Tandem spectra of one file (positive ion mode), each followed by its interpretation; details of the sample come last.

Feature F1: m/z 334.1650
281.1168|999 C18H17O3+ (2 H2O + NH3 lost), 133.0648|589 C9H9O+, 107.0491|327 C7H7O+, 187.0753|285 C12H11O2+ (C6H13NO3 lost), 282.1201|240, 263.1064|180 C18H15O2+ (H9NO3 lost), 205.0859|153 C12H13O3+ (C6H11NO2 lost), 145.0648|137 C10H9O+ (C8H15NO4 lost), 161.0597|65 C10H9O2+ (C8H15NO3 lost), 239.1067|61 C16H15O2+ (C2H9NO3 lost)
Result: Ion C18H24NO5+, likely [M+NH4]+ of C18H20O5; structure open. Confidence 0.98. Retention 163 s.

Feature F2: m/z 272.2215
272.2217|999 C15H30NO3+ precursor, 254.2113|496 C15H28NO2+ (H2O lost), 173.1325|234 C13H17+ (C2H13NO3 lost), 209.1535|185 C13H21O2+ (C2H9NO lost), 256.1331|159, 95.0855|150 C7H11+ (C8H19NO3 lost), 81.0701|123 C6H9+ (C9H21NO3 lost), 191.1429|120 C13H19O+ (C2H11NO2 lost), 255.2146|101, 67.0546|97 C5H7+
Result: Ion C15H30NO3+, likely [M+H]+ of C15H29NO3; structure open. Confidence 0.96. Retention 163 s.
Possible structures for C15H29NO3 [M+H]+ (probability): COC(=O)CCCCCCCC1CCC(O)C(C)N1, p=40%; something else, p=60%

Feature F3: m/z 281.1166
281.1167|999 C18H17O3+ precursor, 107.0492|771 C7H7O+ (C11H10O2 lost), 187.0753|292 C12H11O2+ (C6H6O lost), 133.0648|277 C9H9O+ (C9H8O2 lost), 263.1063|227 C18H15O2+ (H2O lost), 161.0597|179 C10H9O2+ (C8H8O lost), 145.0648|137 C10H9O+ (C8H8O2 lost), 239.1067|97 C16H15O2+ (C2H2O lost), 108.0525|57, 264.1089|50
Result: Ion formula C18H17O3+; adduct and structure open. Confidence 1.00. Retention 164 s.

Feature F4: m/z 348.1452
285.1115|999 C17H17O4+ (CH5NO2 lost), 225.0910|863 C15H13O2+ (C3H9NO4 lost), 107.0491|809 C7H7O+, 267.1012|402 C17H15O3+ (CH7NO3 lost), 286.1150|226, 226.0943|156, 189.0545|126 C11H9O3+ (C7H13NO3 lost), 295.0958|123 C18H15O4+ (2 H2O + NH3 lost), 268.1046|86, 108.0523|59
Result: Ion C18H22NO6+, likely [M+NH4]+ of C18H18O6; structure open. Confidence 1.00. Retention 166 s.

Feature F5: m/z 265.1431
219.1380|999 C14H19O2+ (CH2O2 lost), 247.1327|712 C15H19O3+ (H2O lost), 135.0804|414 C9H11O+ (C6H10O3 lost), 93.0699|369 C7H9+ (C8H12O4 lost), 127.0753|322, 139.0753|312, 201.1273|265 C14H17O+ (CH2O2 + H2O lost), 107.0855|221 C8H11+ (C7H10O4 lost), 131.0855|205 C10H11+ (C5H10O4 lost), 220.1416|174
Result: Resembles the [M+H]+ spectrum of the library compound (CC(C(=O)O)=C1CCC2(C)CCC(O)C(C)C2C1=O, m/z 267.1591); the precursor differs by -H2. Likely C15H20O4, observed as [M+H]+. Treat the relationship as a lead only. Retention 166 s.

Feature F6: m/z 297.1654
297.1659|999 C11H25N2O7+ precursor, 84.0810|121 C5H10N+, 279.1566|114 C11H23N2O6+ (H2O lost), 70.0654|81 C4H8N+, 95.0856|70 C7H11+, 81.0701|59 C6H9+, 261.1475|59, 280.1905|53, 107.0855|52 C8H11+ (C3H14N2O7 lost), 124.0759|48 C7H10NO+ (C4H15NO6 lost)
Result: Formula C11H24N2O7 ([M+H]+), rings plus double bonds: 1. No structure assigned. Retention 168 s.

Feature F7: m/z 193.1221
147.1169|999 C11H15+ (CH2O2 lost), 175.1118|751 C12H15O+ (H2O lost), 193.1221|629 C12H17O2+ precursor, 135.0441|556 C8H7O2+ (C4H10 lost), 157.1013|494 C12H13+ (2 H2O lost), 119.0856|352 C9H11+ (C3H6O2 lost), 133.1012|323, 105.0699|268 C8H9+ (C4H8O2 lost), 91.0543|242 C7H7+ (C5H10O2 lost), 81.0701|190 C6H9+ (C6H8O2 lost)
Result: Ion formula C12H17O2+; adduct and structure open. Confidence 1.00. Retention 169 s.

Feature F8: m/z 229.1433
147.1168|999 C11H15+ (CH6O4 lost), 229.1435|945 C12H21O4+ precursor, 165.1274|471 C11H17O+ (CH2O2 + H2O lost), 81.0700|235 C6H9+ (C6H12O4 lost), 123.1168|234 C9H15+ (C3H6O4 lost), 175.1118|232 C12H15O+ (3 H2O lost), 157.1013|176 C12H13+ (H8O4 lost), 105.0699|161 C8H9+ (C4H12O4 lost), 119.0855|150 C9H11+ (C3H10O4 lost), 121.1012|139
Result: Tentative: FA 12:2;O2 (C12H20O4, [M+H]+). Retention 169 s.

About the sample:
Species: Mus musculus
Instrument: Q Exactive
Preparation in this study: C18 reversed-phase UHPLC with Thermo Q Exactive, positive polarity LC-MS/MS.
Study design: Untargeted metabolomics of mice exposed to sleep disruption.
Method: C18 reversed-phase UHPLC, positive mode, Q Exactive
Strain: C57BL/6N
Treatment: sleep disruption (group not specified)
Title: ONR MouseStudy
